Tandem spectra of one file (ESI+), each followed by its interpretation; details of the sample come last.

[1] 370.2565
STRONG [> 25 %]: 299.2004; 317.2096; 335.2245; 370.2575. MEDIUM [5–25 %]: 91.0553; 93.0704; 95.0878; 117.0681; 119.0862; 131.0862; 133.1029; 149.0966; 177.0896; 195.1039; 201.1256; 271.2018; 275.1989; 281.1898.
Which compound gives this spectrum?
The ion is C20H36NO5+. It comes off at 0.5 min.
Annotated peaks: m/z 91.0553 C7H7+; m/z 93.0704 C7H9+; m/z 119.0862 C9H11+; m/z 131.0862 C10H11+; m/z 149.0966 C10H13O+; m/z 195.1039 C14H13N+•; m/z 275.1989 C18H27O2+ (loss of C2H9NO3); m/z 281.1898 C20H25O+ (loss of H11NO4); m/z 299.2004 C20H27O2+ (loss of H9NO3); m/z 317.2096 C20H29O3+ (loss of 2 H2O + NH3); m/z 370.2575 C20H36NO5+ precursor

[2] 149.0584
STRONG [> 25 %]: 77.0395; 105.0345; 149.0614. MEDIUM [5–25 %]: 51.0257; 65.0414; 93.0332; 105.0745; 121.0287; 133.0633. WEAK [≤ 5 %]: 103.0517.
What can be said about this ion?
[M+H]+ of Cinnamic acid (C9H8O2); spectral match. OC(=O)C=Cc1ccccc1. It comes off at 0.7 min.
Annotated peaks: m/z 77.0395 C6H5+ phenyl; m/z 93.0332 C6H5O+ (loss of C3H4O); m/z 105.0345 C7H5O+ (loss of C2H4O); m/z 149.0614 C9H9O2+ precursor

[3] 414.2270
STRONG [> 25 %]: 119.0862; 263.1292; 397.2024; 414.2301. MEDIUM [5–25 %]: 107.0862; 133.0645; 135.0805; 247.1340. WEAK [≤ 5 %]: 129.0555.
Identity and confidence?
The ion is C24H32NO5+. It comes off at 0.9 min.
Annotated peaks: m/z 107.0862 C8H11+; m/z 119.0862 C9H11+; m/z 129.0555 C6H9O3+; m/z 133.0645 C9H9O+; m/z 135.0805 C9H11O+; m/z 247.1340 C15H19O3+; m/z 263.1292 C15H19O4+; m/z 397.2024 C24H29O5+ (loss of NH3); m/z 414.2301 C24H32NO5+ precursor

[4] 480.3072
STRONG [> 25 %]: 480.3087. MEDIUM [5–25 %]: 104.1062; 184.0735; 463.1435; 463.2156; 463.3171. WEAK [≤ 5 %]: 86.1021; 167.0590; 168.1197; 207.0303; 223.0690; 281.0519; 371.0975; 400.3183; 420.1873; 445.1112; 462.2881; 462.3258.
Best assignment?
[M+H]+ of LPC 15:1, C23H46NO7P (rule-based lipid annotation). The chain is known only by its carbons and double bonds. It comes off at 1.1 min.
Annotated peaks: m/z 104.1062 C5H14NO+; m/z 167.0590 C8H9NO3+•; m/z 184.0735 C5H15NO4P+; m/z 480.3087 C23H47NO7P+ precursor

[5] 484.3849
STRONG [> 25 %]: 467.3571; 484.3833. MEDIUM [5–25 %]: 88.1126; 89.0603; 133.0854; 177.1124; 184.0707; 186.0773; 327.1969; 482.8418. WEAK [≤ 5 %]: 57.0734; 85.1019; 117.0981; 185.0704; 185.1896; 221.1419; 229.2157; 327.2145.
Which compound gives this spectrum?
The ion is C24H54NO8+. Class: Organooxygen compounds. It comes off at 1.2 min.
Annotated peaks: m/z 85.1019 C6H13+; m/z 89.0603 C4H9O2+; m/z 133.0854 C6H13O3+; m/z 177.1124 C8H17O4+; m/z 185.1896 C12H25O+; m/z 186.0773 C8H12NO4+; m/z 229.2157 C14H29O2+; m/z 467.3571 C24H51O8+ (loss of NH3); m/z 484.3833 C24H54NO8+ precursor

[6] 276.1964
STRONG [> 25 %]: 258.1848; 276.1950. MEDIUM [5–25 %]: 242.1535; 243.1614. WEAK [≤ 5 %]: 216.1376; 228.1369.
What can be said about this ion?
C17H26NO2+; most likely C17H25NO2 as [M+H]+. No structure assigned. It comes off at 1.2 min.
Annotated peaks: m/z 216.1376 C14H18NO+ (loss of C3H8O); m/z 228.1369 C15H18NO+ (loss of C2H8O); m/z 242.1535 C16H20NO+ (loss of CH6O); m/z 243.1614 C16H21NO+•; m/z 258.1848 C17H24NO+ (loss of H2O); m/z 276.1950 C17H26NO2+ precursor

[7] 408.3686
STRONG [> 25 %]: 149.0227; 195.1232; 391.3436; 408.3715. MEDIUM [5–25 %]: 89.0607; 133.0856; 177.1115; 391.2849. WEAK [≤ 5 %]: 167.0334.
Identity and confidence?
C22H50NO5+; most likely C22H46O5 as [M+NH4]+. No structure assigned. Class: Organooxygen compounds. It comes off at 2.6 min.
Chance of each structure for C22H46O5 [M+NH4]+: 2-[2-[2-(2-tetradecoxyethoxy)ethoxy]ethoxy]ethanol, CCCCCCCCCCCCCCOCCOCCOCCOCCO: 0.50; none of these: 0.50
Annotated peaks: m/z 195.1232 C8H19O5+; m/z 391.3436 C22H47O5+ (loss of NH3); m/z 408.3715 C22H50NO5+ precursor

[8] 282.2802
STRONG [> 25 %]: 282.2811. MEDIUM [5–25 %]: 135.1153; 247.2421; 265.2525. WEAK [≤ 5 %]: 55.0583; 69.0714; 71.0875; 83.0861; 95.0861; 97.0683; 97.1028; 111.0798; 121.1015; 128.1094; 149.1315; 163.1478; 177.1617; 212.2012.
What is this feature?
The ion is C18H36NO+. It comes off at 2.8 min.
Annotated peaks: m/z 83.0861 C6H11+; m/z 95.0861 C7H11+; m/z 111.0798 C7H11O+; m/z 121.1015 C9H13+; m/z 149.1315 C11H17+; m/z 212.2012 C13H26NO+ (loss of C5H10); m/z 247.2421 C18H31+ (loss of H2O + NH3); m/z 265.2525 C18H33O+ (loss of NH3); m/z 282.2811 C18H36NO+ precursor

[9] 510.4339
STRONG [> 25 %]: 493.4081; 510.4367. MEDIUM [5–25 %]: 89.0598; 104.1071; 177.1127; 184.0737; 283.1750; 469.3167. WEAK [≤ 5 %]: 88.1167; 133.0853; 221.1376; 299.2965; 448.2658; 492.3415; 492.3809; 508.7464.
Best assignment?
C27H60NO7+; most likely C27H56O7 as [M+NH4]+. No structure assigned. Class: Organooxygen compounds. It comes off at 3.0 min.
Chance of each structure for C27H56O7 [M+NH4]+: CCCCCCCCCCCCCCCOCCOCCOCCOCCOCCOCCO: 0.51; none of these: 0.49
Annotated peaks: m/z 283.1750 C12H27O7+; m/z 493.4081 C27H57O7+ (loss of NH3); m/z 510.4367 C27H60NO7+ precursor

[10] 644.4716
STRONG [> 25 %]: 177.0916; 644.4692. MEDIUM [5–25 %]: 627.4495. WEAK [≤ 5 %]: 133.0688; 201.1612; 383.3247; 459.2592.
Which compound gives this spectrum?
The ion is C35H66NO9+. It comes off at 3.4 min.
Annotated peaks: m/z 177.0916 C11H13O2+; m/z 459.2592 C23H39O9+; m/z 627.4495 C35H63O9+ (loss of NH3); m/z 644.4692 C35H66NO9+ precursor

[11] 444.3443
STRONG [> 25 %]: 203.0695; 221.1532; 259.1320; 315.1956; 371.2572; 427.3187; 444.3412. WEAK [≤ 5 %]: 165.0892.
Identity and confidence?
C28H46NO3+; most likely C28H42O3 as [M+NH4]+. No structure assigned. It comes off at 3.9 min.
Chance of each structure for C28H42O3 [M+NH4]+: CC(C)(C)c1cc(Oc2cc(C(C)(C)C)cc(C(C)(C)C)c2O)c(O)c(C(C)(C)C)c1: 0.25; CC(C)(C)c1cc(Oc2cc(C(C)(C)C)c(O)c(C(C)(C)C)c2)cc(C(C)(C)C)c1O: 0.21; CC(C)(C)c1cc(Oc2cc(C(C)(C)C)c(O)cc2C(C)(C)C)c(C(C)(C)C)cc1O: 0.06; CC(C)(C)c1cc(O)cc(C(C)(C)C)c1Oc1c(C(C)(C)C)cc(O)cc1C(C)(C)C: 0.05; CC(C)(C)c1c(O)ccc(Oc2ccc(O)c(C(C)(C)C)c2C(C)(C)C)c1C(C)(C)C: 0.03; none of these: 0.40
Annotated peaks: m/z 203.0695 C12H11O3+; m/z 221.1532 C14H21O2+; m/z 259.1320 C16H19O3+; m/z 315.1956 C20H27O3+; m/z 371.2572 C24H35O3+ (loss of C4H11N); m/z 427.3187 C28H43O3+ (loss of NH3)

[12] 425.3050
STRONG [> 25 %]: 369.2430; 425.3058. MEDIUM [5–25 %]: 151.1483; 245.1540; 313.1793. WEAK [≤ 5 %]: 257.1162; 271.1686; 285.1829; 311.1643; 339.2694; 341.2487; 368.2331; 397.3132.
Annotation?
Ion formula probably C28H41O3+. It comes off at 4.3 min.
Annotated peaks: m/z 151.1483 C11H19+; m/z 245.1540 C16H21O2+; m/z 257.1162 C16H17O3+; m/z 271.1686 C18H23O2+; m/z 311.1643 C20H23O3+; m/z 313.1793 C20H25O3+; m/z 339.2694 C24H35O+ (loss of C4H6O2); m/z 341.2487 C23H33O2+ (loss of C5H8O); m/z 368.2331 C24H32O3+•; m/z 369.2430 C24H33O3+ (loss of C4H8); m/z 397.3132 C27H41O2+ (loss of CO); m/z 425.3058 C28H41O3+ precursor

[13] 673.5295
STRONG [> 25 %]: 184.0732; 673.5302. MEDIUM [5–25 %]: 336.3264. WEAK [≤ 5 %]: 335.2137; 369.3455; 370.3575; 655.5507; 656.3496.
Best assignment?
Level 3: SM 32:2;O2 | C37H73N2O6P | [M+H]+. Sum composition; the individual chains are not resolved. It comes off at 4.6 min.
Annotated peaks: m/z 184.0732 C5H15NO4P+; m/z 336.3264 C22H42NO+; m/z 369.3455 C22H45N2O2+; m/z 673.5302 C37H74N2O6P+ precursor

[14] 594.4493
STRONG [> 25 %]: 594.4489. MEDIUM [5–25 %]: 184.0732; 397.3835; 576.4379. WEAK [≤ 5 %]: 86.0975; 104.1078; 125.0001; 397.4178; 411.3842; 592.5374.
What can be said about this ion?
The ion is C31H65NO7P+. It comes off at 4.7 min.
Annotated peaks: m/z 86.0975 C5H12N+; m/z 104.1078 C5H14NO+; m/z 125.0001 C2H6O4P+; m/z 184.0732 C5H15NO4P+; m/z 397.3835 C29H49+; m/z 411.3842 C26H51O3+; m/z 576.4379 C31H63NO6P+ (loss of H2O); m/z 594.4489 C31H65NO7P+ precursor

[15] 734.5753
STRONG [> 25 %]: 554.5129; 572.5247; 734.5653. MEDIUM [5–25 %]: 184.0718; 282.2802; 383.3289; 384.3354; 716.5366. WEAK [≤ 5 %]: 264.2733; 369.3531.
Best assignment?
[M+H]+ of C40H79NO10. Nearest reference: HexCer 34:0;O4; the fit is partial. Sum composition; the individual chains are not resolved. Belongs to hexosylceramide. It comes off at 5.7 min.
Annotated peaks: m/z 282.2802 C18H36NO+; m/z 554.5129 C34H68NO4+; m/z 572.5247 C34H70NO5+

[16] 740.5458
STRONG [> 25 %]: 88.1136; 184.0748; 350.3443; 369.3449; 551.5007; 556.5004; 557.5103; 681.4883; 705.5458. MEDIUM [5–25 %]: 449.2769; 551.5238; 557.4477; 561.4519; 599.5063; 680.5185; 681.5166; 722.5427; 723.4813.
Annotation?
Level 4: C38H79NO10P+. It comes off at 5.7 min.
Annotated peaks: m/z 184.0748 C12H10NO+; m/z 350.3443 C23H44NO+; m/z 551.5007 C35H67O4+; m/z 561.4519 C35H61O5+; m/z 680.5185 C36H75NO8P+ (loss of C2H4O2)

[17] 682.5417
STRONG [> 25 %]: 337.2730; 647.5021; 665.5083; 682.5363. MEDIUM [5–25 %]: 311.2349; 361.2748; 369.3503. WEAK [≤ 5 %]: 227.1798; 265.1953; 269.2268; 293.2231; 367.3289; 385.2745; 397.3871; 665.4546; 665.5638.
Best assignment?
Ion formula probably C43H72NO5+. It comes off at 7.2 min.
Annotated peaks: m/z 227.1798 C17H23+; m/z 265.1953 C20H25+; m/z 269.2268 C20H29+; m/z 337.2730 C21H37O3+; m/z 361.2748 C23H37O3+; m/z 369.3503 C27H45+; m/z 385.2745 C25H37O3+; m/z 647.5021 C43H67O4+ (loss of H2O + NH3); m/z 682.5363 C43H72NO5+ precursor

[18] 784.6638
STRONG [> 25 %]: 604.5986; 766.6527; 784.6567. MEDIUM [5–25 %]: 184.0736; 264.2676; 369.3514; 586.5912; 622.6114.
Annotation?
Ion C46H90NO8+; neutral C46H89NO8, RDBE 3; structure open. It comes off at 7.9 min.
Annotated peaks: m/z 264.2676 C18H34N+; m/z 369.3514 C27H45+; m/z 586.5912 C40H76NO+; m/z 604.5986 C44H76+•; m/z 622.6114 C40H80NO3+; m/z 766.6527 C46H88NO7+ (loss of H2O)

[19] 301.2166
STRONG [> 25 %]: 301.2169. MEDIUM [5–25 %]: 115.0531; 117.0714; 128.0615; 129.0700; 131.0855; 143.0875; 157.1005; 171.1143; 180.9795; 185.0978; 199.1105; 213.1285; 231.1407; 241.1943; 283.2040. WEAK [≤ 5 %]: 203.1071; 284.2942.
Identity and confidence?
The ion is C20H29O2+. It comes off at 8.0 min.
Annotated peaks: m/z 128.0615 C10H8+•; m/z 129.0700 C10H9+; m/z 131.0855 C10H11+; m/z 157.1005 C12H13+; m/z 199.1105 C14H15O+; m/z 203.1071 C13H15O2+ (loss of C7H14); m/z 213.1285 C15H17O+ (loss of C5H12O); m/z 241.1943 C18H25+ (loss of C2H4O2); m/z 283.2040 C20H27O+ (loss of H2O); m/z 301.2169 C20H29O2+ precursor

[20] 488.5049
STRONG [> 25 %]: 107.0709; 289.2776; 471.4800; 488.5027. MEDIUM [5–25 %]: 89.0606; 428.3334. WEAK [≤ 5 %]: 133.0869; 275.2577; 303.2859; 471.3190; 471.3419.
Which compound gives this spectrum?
C30H66NO3+; most likely C30H62O3 as [M+NH4]+. No structure assigned. Class: Organooxygen compounds. It comes off at 8.1 min.
Chance of each structure for C30H62O3 [M+NH4]+: 1-[2-(2-tridecoxyethoxy)ethoxy]tridecane, CCCCCCCCCCCCCOCCOCCOCCCCCCCCCCCCC: 0.22; 1-[2-(2-dodecoxyethoxy)ethoxy]tetradecane, CCCCCCCCCCCCCCOCCOCCOCCCCCCCCCCCC: 0.09; CCCCCCCCCCCCCCCCCCCCCCCCCCOCCOCCO (in silico): 0.04; none of these: 0.65
Annotated peaks: m/z 107.0709 C4H11O3+; m/z 275.2577 C16H35O3+; m/z 471.4800 C30H63O3+ (loss of NH3); m/z 488.5027 C30H66NO3+ precursor

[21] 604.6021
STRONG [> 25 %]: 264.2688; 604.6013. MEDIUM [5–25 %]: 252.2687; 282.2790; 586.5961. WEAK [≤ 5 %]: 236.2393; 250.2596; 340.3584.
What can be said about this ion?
The ion is C40H78NO2+. Class: Sphingolipids. It comes off at 8.5 min.
Annotated peaks: m/z 252.2687 C17H34N+; m/z 264.2688 C18H34N+; m/z 282.2790 C18H36NO+; m/z 340.3584 C22H46NO+; m/z 586.5961 C40H76NO+ (loss of H2O); m/z 604.6013 C40H78NO2+ precursor

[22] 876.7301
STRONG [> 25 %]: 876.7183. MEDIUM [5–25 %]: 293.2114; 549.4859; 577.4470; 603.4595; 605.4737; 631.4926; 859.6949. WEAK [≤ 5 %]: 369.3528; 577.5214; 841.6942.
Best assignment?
The ion is C53H98NO8+. Class: Glycerolipids. It comes off at 8.7 min.
Annotated peaks: m/z 293.2114 C18H29O3+; m/z 369.3528 C27H45+; m/z 549.4859 C35H65O4+; m/z 577.4470 C35H61O6+; m/z 577.5214 C37H69O4+; m/z 603.4595 C37H63O6+; m/z 605.4737 C37H65O6+; m/z 631.4926 C39H67O6+; m/z 841.6942 C53H93O7+ (loss of H2O + NH3)

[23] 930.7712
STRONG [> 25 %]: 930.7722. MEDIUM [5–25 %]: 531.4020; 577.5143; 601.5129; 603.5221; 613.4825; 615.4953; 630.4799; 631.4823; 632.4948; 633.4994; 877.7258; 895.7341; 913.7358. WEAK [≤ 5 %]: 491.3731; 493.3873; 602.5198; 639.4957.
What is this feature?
The ion is C57H104NO8+. Class: Glycerolipids. It comes off at 8.8 min.
Annotated peaks: m/z 491.3731 C30H51O5+; m/z 493.3873 C30H53O5+; m/z 531.4020 C33H55O5+; m/z 603.5221 C35H71O7+; m/z 613.4825 C39H65O5+; m/z 615.4953 C39H67O5+; m/z 631.4823 C38H65NO6+•; m/z 633.4994 C38H67NO6+•; m/z 877.7258 C57H97O6+ (loss of 2 H2O + NH3); m/z 895.7341 C57H99O7+ (loss of H2O + NH3); m/z 930.7722 C57H104NO8+ precursor

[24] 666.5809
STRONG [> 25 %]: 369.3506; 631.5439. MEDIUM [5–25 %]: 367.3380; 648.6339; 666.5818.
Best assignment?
C44H76NO3+; most likely C44H72O3 as [M+NH4]+. No structure assigned. It comes off at 8.8 min.
Chance of each structure for C44H72O3 [M+NH4]+: CCCCCc1ccc(CCCCCCCC(=O)OC2CCC3(C)C(=CCC4C3CCC3(C)C(C(C)CCCC(C)C)CCC43)C2)o1: 0.11; CCCCCc1cc(C)c(CCCCCCC(=O)OC2CCC3(C)C(=CCC4C3CCC3(C)C(C(C)CCCC(C)C)CCC43)C2)o1: 0.05; CCCc1cc(C)c(CCCCCCCCC(=O)OC2CCC3(C)C(=CCC4C3CCC3(C)C(C(C)CCCC(C)C)CCC43)C2)o1: 0.05; CCCCCCCc1cc(C)c(CCCCC(=O)OC2CCC3(C)C(=CCC4C3CCC3(C)C(C(C)CCCC(C)C)CCC43)C2)o1: 0.05; none of these: 0.74
Annotated peaks: m/z 367.3380 C27H43+; m/z 369.3506 C27H45+; m/z 631.5439 C44H71O2+ (loss of H2O + NH3); m/z 666.5818 C44H76NO3+ precursor

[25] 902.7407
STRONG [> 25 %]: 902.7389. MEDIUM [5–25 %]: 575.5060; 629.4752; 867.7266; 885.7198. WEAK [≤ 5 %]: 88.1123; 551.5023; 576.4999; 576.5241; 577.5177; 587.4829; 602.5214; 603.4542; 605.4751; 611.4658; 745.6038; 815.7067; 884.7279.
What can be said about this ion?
The ion is C55H100NO8+. Class: Glycerolipids. It comes off at 9.0 min.
Annotated peaks: m/z 551.5023 C35H67O4+; m/z 575.5060 C37H67O4+; m/z 576.4999 C36H66NO4+; m/z 576.5241 C33H70NO6+; m/z 577.5177 C37H69O4+; m/z 605.4751 C37H65O6+; m/z 629.4752 C39H65O6+; m/z 867.7266 C55H97NO6+•; m/z 885.7198 C55H97O8+ (loss of NH3); m/z 902.7389 C55H100NO8+ precursor

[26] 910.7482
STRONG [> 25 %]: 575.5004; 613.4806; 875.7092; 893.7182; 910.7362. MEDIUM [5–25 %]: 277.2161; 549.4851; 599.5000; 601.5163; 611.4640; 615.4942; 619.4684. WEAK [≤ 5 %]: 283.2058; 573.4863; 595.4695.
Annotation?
The ion is C55H101NNaO7+. Another ion of the same compound would help confirm this. It comes off at 9.1 min.
Annotated peaks: m/z 277.2161 C18H29O2+; m/z 283.2058 C20H27O+; m/z 595.4695 C37H64NaO4+; m/z 611.4640 C37H64NaO5+; m/z 615.4942 C37H68NaO5+; m/z 893.7182 C55H98NaO7+ (loss of NH3)

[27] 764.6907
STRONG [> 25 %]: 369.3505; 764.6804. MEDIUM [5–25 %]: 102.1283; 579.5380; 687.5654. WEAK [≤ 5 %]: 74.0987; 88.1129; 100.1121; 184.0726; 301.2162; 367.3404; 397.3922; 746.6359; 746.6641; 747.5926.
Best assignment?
The ion is C51H90NO3+. It comes off at 9.1 min.
Annotated peaks: m/z 301.2162 C20H29O2+; m/z 369.3505 C27H45+; m/z 579.5380 C40H69NO+•

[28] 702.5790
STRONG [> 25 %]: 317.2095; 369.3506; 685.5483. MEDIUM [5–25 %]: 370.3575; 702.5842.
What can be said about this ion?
The ion is C45H77NNaO3+. Another ion of the same compound would help confirm this. It comes off at 9.2 min.

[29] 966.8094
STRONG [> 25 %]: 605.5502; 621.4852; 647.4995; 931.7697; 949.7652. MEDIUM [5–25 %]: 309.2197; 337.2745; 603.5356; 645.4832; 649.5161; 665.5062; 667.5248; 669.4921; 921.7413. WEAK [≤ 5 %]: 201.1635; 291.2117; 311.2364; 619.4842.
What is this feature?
The ion is C59H109NNaO7+. Another ion of the same compound would help confirm this. It comes off at 9.7 min.
Annotated peaks: m/z 201.1635 C15H21+; m/z 291.2117 C22H27+; m/z 337.2745 C21H37O3+; m/z 621.4852 C39H66NaO4+; m/z 649.5161 C41H70NaO4+; m/z 667.5248 C41H72NaO5+; m/z 669.4921 C39H68NNaO6+•

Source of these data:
Run details: method: reversed phase LC-QTOF; run type: pooled QC
Dataset: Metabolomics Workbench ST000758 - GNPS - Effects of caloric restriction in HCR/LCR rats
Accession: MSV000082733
